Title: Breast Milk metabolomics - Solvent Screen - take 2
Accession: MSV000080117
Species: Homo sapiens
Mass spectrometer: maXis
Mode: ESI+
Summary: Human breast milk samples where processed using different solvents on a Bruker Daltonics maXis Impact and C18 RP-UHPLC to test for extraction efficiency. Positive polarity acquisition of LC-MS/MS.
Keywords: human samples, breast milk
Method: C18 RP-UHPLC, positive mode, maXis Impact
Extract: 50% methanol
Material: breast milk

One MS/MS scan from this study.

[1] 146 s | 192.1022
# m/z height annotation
1 92.9126 0.09
2 93.0564 0.10
3 105.0691 0.20 C8H9+ (loss of C3H5NO2)
4 106.0652 0.16 C7H8N+ (loss of C4H6O2)
5 107.0480 0.17 C7H7O+ (loss of C4H7NO)
6 107.0714 0.20
7 108.0791 0.29 C7H10N+ (loss of C4H4O2)
8 116.0507 0.13 C8H6N+ (loss of C3H8O2)
9 121.9968 0.09
10 126.0280 0.11
11 132.0458 0.11 C8H6NO+ (loss of C3H8O)
12 132.0823 0.10 C9H10N+ (loss of C2H4O2)
13 134.0589 0.38 C8H8NO+ (loss of C3H6O)
14 134.0821 0.09
15 135.0599 0.09
16 139.9811 0.09
17 144.0430 0.16 C9H6NO+ (loss of C2H8O)
18 145.0477 0.09
19 149.0812 0.10
20 150.0910 0.44 C9H12NO+ (loss of C2H2O)
21 150.1143 0.09
22 192.1010 1.00 C11H14NO2+ precursor

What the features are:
1 (192.1022): Composition C11H14NO2+; not identified further.
